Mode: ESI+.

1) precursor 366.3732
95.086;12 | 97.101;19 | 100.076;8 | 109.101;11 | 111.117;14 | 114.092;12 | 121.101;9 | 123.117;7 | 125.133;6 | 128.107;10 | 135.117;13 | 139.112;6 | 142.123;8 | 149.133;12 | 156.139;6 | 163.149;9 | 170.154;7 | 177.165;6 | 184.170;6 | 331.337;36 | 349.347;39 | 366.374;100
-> Ion C24H48NO+, likely [M+H]+ of C24H47NO; structure open. (p = 0.98). It comes off at 986 s.
Assigned peaks: 95.086 C7H11+; 97.101 C7H13+; 100.076 C5H10NO+; 109.101 C8H13+; 111.117 C8H15+; 114.092 C6H12NO+; 121.101 C9H13+; 123.117 C9H15+; 125.133 C9H17+; 128.107 C7H14NO+; 135.117 C10H15+; 139.112 C9H15O+; 142.123 C8H16NO+; 149.133 C11H17+; 156.139 C9H18NO+; 163.149 C12H19+; 170.154 C10H20NO+; 177.165 C13H21+; 184.170 C11H22NO+; 331.337 C24H43+; 349.347 C24H45O+; 366.374 C24H48NO+ (precursor)

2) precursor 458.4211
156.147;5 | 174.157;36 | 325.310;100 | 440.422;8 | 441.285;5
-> Ion formula C27H56NO4+; adduct and structure open. (p = 0.92). It comes off at 891 s.
Assigned peaks: 325.310 C21H41O2+

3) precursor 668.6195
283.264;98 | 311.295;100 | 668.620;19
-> Tentative composition C41H82NO5+. It comes off at 1416 s.
Assigned peaks: 283.264 C18H35O2+; 311.295 C20H39O2+; 668.620 C41H82NO5+ (precursor)

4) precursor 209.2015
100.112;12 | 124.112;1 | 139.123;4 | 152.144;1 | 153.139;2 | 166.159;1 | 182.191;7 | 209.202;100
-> Ion C13H25N2+, likely [M+H]+ of C13H24N2; structure open. (p = 0.82). It comes off at 1430 s.
Assigned peaks: 100.112 C6H14N+; 124.112 C8H14N+; 139.123 C8H15N2+; 152.144 C10H18N+; 153.139 C9H17N2+; 166.159 C11H20N+; 182.191 C12H24N+; 209.202 C13H25N2+ (precursor)

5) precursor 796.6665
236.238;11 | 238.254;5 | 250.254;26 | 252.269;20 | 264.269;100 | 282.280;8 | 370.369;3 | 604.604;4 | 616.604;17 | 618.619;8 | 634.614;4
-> Head-group and chain ions give hexosylceramide: HexCer 18:1;O2/23:1, C47H89NO8, [M+H]+. Double-bond positions are not determined. It comes off at 1420 s.
Assigned peaks: 236.238 C16H30N+; 238.254 C16H32N+; 250.254 C17H32N+; 252.269 C17H34N+; 264.269 C18H34N+; 282.280 C18H36NO+; 604.604 C40H78NO2+; 616.604 C41H78NO2+; 618.619 C41H80NO2+

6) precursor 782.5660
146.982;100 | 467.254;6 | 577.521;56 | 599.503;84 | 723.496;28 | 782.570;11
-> [M+Na]+ of PC 34:1, C42H82NO8P. (p = 0.97). It comes off at 1217 s.
Assigned peaks: 146.982 C2H5NaO4P+; 467.254 C23H41NaO6P+; 577.521 C37H69O4+; 723.496 C39H73NaO8P+; 782.570 C42H82NNaO8P+ (precursor)

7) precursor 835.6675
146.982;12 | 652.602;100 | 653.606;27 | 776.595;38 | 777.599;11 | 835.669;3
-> Ion C47H93N2NaO6P+, likely [M+Na]+ of C47H93N2O6P; structure open. Likely class: Sphingolipids. (p = 0.95). It comes off at 1381 s.
Assigned peaks: 146.982 C2H5NaO4P+; 776.595 C44H84NNaO6P+; 835.669 C47H93N2NaO6P+ (precursor)

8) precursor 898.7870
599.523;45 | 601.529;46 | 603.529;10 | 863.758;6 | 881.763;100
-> Ion formula C57H104NO6+; adduct and structure open. Likely class: Glycerolipids. (p = 0.98). It comes off at 1634 s.
Assigned peaks: 881.763 C57H101O6+

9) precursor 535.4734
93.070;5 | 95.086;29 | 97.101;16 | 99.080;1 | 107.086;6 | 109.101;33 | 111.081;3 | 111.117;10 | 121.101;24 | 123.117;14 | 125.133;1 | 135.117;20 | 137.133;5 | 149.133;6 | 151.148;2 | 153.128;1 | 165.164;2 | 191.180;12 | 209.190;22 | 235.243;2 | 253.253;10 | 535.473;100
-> Ion formula C34H63O4+; adduct and structure open. Likely class: Glycerolipids. (p = 0.95). It comes off at 1070 s.
Assigned peaks: 93.070 C7H9+; 95.086 C7H11+; 97.101 C7H13+; 107.086 C8H11+; 109.101 C8H13+; 111.081 C7H11O+; 111.117 C8H15+; 121.101 C9H13+; 123.117 C9H15+; 125.133 C9H17+; 135.117 C10H15+; 137.133 C10H17+; 149.133 C11H17+; 151.148 C11H19+; 153.128 C10H17O+; 165.164 C12H21+; 191.180 C14H23+; 209.190 C14H25O+; 235.243 C17H31+; 253.253 C17H33O+; 535.473 C34H63O4+ (precursor)

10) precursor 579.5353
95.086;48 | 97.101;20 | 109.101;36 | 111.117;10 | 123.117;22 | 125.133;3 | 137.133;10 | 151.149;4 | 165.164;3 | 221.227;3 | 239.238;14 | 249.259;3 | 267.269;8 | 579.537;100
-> Ion formula C37H71O4+; adduct and structure open. Likely class: Glycerolipids. (p = 1.00). It comes off at 1443 s.
Assigned peaks: 95.086 C7H11+; 97.101 C7H13+; 109.101 C8H13+; 111.117 C8H15+; 123.117 C9H15+; 125.133 C9H17+; 137.133 C10H17+; 151.149 C11H19+; 165.164 C12H21+; 221.227 C16H29+; 239.238 C16H31O+; 249.259 C18H33+; 267.269 C18H35O+; 579.537 C37H71O4+ (precursor)

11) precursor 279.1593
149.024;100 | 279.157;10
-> Ion C16H23O4+, likely [M+H]+ of C16H22O4; structure open. Likely class: Benzene and substituted derivatives. (p = 0.96). It comes off at 983 s.
Assigned peaks: 149.024 C8H5O3+; 279.157 C16H23O4+ (precursor)
Possible structures for C16H22O4 [M+H]+ (probability): Dibutyl phthalate, CCCCOC(=O)c1ccccc1C(=O)OCCCC, p=0.38; Diisobutyl phthalate, CC(C)COC(=O)c1ccccc1C(=O)OCC(C)C, p=0.06; Octyl hydrogen phthalate, CCCCCCCCOC(=O)c1ccccc1C(=O)O, p=0.05; not listed, p=0.51

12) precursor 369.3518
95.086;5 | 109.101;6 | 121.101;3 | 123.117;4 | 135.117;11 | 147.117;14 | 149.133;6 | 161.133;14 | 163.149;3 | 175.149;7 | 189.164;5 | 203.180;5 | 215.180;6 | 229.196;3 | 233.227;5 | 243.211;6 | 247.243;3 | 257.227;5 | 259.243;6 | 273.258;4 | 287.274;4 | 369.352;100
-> Ion formula C27H45+; adduct and structure open. Likely class: Steroids and steroid derivatives. (p = 1.00). It comes off at 1651 s.
Assigned peaks: 95.086 C7H11+; 109.101 C8H13+; 121.101 C9H13+; 123.117 C9H15+; 135.117 C10H15+; 147.117 C11H15+; 149.133 C11H17+; 161.133 C12H17+; 163.149 C12H19+; 175.149 C13H19+; 189.164 C14H21+; 203.180 C15H23+; 215.180 C16H23+; 229.196 C17H25+; 233.227 C17H29+; 243.211 C18H27+; 247.243 C18H31+; 257.227 C19H29+; 259.243 C19H31+; 273.258 C20H33+; 287.274 C21H35+; 369.352 C27H45+ (precursor)

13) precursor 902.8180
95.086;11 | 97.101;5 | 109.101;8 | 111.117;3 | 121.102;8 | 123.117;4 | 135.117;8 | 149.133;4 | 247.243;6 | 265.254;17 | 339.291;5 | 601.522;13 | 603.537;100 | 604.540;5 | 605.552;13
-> triacylglycerol; TG 54:3; C57H104O6; [M+NH4]+. It comes off at 1682 s.
Assigned peaks: 95.086 C7H11+; 97.101 C7H13+; 109.101 C8H13+; 121.102 C9H13+; 135.117 C10H15+; 149.133 C11H17+; 247.243 C18H31+; 265.254 C18H33O+; 339.291 C21H39O3+; 601.522 C39H69O4+; 603.537 C39H71O4+; 605.552 C39H73O4+

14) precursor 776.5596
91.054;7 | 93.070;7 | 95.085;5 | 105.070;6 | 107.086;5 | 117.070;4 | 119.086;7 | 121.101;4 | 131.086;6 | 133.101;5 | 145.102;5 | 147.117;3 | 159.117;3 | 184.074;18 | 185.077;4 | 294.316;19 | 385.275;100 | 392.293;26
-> Ion formula C45H79NO7P+; adduct and structure open. Likely class: Glycerophospholipids. (p = 1.00). It comes off at 1277 s.
Assigned peaks: 91.054 C7H7+; 93.070 C7H9+; 95.085 C7H11+; 105.070 C8H9+; 107.086 C8H11+; 119.086 C9H11+; 131.086 C10H11+; 133.101 C10H13+; 145.102 C11H13+; 184.074 C5H15NO4P+; 294.316 C20H40N+; 385.275 C25H37O3+; 392.293 C20H43NO4P+

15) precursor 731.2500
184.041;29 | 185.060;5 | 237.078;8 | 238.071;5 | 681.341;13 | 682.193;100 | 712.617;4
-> Best formula C36H40BrFN8O3 as [M+H]+; not identified further. It comes off at 1107 s.
Assigned peaks: 184.041 C8H7FNO3+; 682.193 C35H34BrFN7O2+

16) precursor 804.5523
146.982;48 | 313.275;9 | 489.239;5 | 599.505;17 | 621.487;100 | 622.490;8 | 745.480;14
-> Ion C44H80NNaO8P+, likely [M+Na]+ of C44H80NO8P; structure open. Likely class: Glycerophospholipids. (p = 0.95). It comes off at 1111 s.
Assigned peaks: 146.982 C2H5NaO4P+; 313.275 C19H37O3+; 489.239 C25H39NaO6P+; 599.505 C39H67O4+; 745.480 C41H71NaO8P+

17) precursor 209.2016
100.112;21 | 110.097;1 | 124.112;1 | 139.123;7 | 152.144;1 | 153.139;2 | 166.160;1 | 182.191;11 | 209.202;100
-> Ion C13H25N2+, likely [M+H]+ of C13H24N2; structure open. (p = 0.82). It comes off at 1573 s.
Assigned peaks: 100.112 C6H14N+; 124.112 C8H14N+; 139.123 C8H15N2+; 152.144 C10H18N+; 153.139 C9H17N2+; 166.160 C11H20N+; 182.191 C12H24N+; 209.202 C13H25N2+ (precursor)

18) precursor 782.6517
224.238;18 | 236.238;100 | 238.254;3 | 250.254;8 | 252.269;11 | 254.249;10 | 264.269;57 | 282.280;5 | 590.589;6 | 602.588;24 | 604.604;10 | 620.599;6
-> hexosylceramide; HexCer 40:2;O2; C46H87NO8; [M+H]+. It comes off at 1388 s.
Assigned peaks: 224.238 C15H30N+; 236.238 C16H30N+; 250.254 C17H32N+; 252.269 C17H34N+; 254.249 C16H32NO+; 264.269 C18H34N+; 282.280 C18H36NO+; 590.589 C39H76NO2+; 602.588 C40H76NO2+; 604.604 C40H78NO2+; 620.599 C40H78NO3+

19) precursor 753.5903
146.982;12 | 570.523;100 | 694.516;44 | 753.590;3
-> [M+Na]+ of SM 36:1;O2, C41H83N2O6P. (p = 0.98). It comes off at 1211 s.
Assigned peaks: 146.982 C2H5NaO4P+; 570.523 C36H69NNaO2+; 694.516 C38H74NNaO6P+; 753.590 C41H83N2NaO6P+ (precursor)

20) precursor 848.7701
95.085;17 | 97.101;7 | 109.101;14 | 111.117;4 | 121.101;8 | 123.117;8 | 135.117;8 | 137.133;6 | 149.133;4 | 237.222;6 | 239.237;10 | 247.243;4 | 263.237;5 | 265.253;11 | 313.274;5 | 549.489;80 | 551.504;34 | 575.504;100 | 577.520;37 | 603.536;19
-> Lipid: TG 50:2 (C53H98O6, [M+NH4]+). It comes off at 1654 s.
Assigned peaks: 95.085 C7H11+; 97.101 C7H13+; 109.101 C8H13+; 121.101 C9H13+; 123.117 C9H15+; 135.117 C10H15+; 137.133 C10H17+; 149.133 C11H17+; 237.222 C16H29O+; 239.237 C16H31O+; 263.237 C18H31O+; 265.253 C18H33O+; 313.274 C19H37O3+; 549.489 C35H65O4+; 551.504 C35H67O4+; 575.504 C37H67O4+; 577.520 C37H69O4+; 603.536 C39H71O4+

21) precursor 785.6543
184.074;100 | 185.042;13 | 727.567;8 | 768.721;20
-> sphingomyelin; SM 40:2;O2; C45H89N2O6P; [M+H]+. It comes off at 1314 s.
Assigned peaks: 184.074 C5H15NO4P+

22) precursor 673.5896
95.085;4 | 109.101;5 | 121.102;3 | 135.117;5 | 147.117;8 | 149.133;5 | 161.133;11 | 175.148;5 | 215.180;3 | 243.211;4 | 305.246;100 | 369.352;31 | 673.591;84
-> Ion C45H78NaO2+, likely [M+Na]+ of C45H78O2; structure open. Likely class: Steroids and steroid derivatives. (p = 0.97). It comes off at 1743 s.
Assigned peaks: 95.085 C7H11+; 109.101 C8H13+; 135.117 C10H15+; 147.117 C11H15+; 149.133 C11H17+; 161.133 C12H17+; 175.148 C13H19+; 305.246 C18H34NaO2+; 369.352 C27H45+; 673.591 C45H78NaO2+ (precursor)

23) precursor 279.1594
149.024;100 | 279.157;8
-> Ion C16H23O4+, likely [M+H]+ of C16H22O4; structure open. Likely class: Benzene and substituted derivatives. (p = 0.92). It comes off at 1049 s.
Assigned peaks: 149.024 C8H5O3+; 279.157 C16H23O4+ (precursor)
Possible structures for C16H22O4 [M+H]+ (probability): Dibutyl phthalate, CCCCOC(=O)c1ccccc1C(=O)OCCCC, p=0.30; Diisobutyl phthalate, CC(C)COC(=O)c1ccccc1C(=O)OCC(C)C, p=0.06; Octyl hydrogen phthalate, CCCCCCCCOC(=O)c1ccccc1C(=O)O, p=0.06; not listed, p=0.58

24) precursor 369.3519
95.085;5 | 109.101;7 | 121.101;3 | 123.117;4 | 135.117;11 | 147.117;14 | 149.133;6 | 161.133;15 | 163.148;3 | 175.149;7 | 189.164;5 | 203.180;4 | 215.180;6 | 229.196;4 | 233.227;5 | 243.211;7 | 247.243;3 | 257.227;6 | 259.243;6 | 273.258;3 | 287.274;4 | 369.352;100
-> Ion formula C27H45+; adduct and structure open. Likely class: Steroids and steroid derivatives. (p = 1.00). It comes off at 1672 s.
Assigned peaks: 95.085 C7H11+; 109.101 C8H13+; 121.101 C9H13+; 123.117 C9H15+; 135.117 C10H15+; 147.117 C11H15+; 149.133 C11H17+; 161.133 C12H17+; 163.148 C12H19+; 175.149 C13H19+; 189.164 C14H21+; 203.180 C15H23+; 215.180 C16H23+; 229.196 C17H25+; 233.227 C17H29+; 243.211 C18H27+; 247.243 C18H31+; 257.227 C19H29+; 259.243 C19H31+; 273.258 C20H33+; 287.274 C21H35+; 369.352 C27H45+ (precursor)

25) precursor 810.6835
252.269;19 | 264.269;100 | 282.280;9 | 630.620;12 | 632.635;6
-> Lipid: HexCer 18:1;O2/24:1 (C48H91NO8, [M+H]+). It comes off at 1444 s.
Assigned peaks: 252.269 C17H34N+; 264.269 C18H34N+; 282.280 C18H36NO+; 630.620 C42H80NO2+; 632.635 C42H82NO2+

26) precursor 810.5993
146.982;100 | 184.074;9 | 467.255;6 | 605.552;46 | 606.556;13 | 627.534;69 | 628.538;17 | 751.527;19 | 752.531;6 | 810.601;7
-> Ion formula C44H86NNaO8P+; adduct and structure open. Likely class: Glycerophospholipids. (p = 0.94). It comes off at 1311 s.
Assigned peaks: 146.982 C2H5NaO4P+; 467.255 C23H41NaO6P+; 605.552 C39H73O4+; 751.527 C41H77NaO8P+; 810.601 C44H86NNaO8P+ (precursor)

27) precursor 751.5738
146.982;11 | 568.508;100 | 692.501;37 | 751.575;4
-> [M+Na]+ of SM 36:2;O2, C41H81N2O6P. (p = 1.00). It comes off at 1109 s.
Assigned peaks: 146.982 C2H5NaO4P+; 568.508 C36H67NNaO2+; 692.501 C38H72NNaO6P+; 751.575 C41H81N2NaO6P+ (precursor)

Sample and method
Organism: Homo sapiens
Instrument: LTQ Velos ETD
Study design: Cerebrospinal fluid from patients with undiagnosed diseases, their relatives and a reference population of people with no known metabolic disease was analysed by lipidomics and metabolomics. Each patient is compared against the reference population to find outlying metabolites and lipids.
Material: cerebrospinal fluid
Clinical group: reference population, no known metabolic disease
Method: LC-MS/MS lipidomics, positive mode
Data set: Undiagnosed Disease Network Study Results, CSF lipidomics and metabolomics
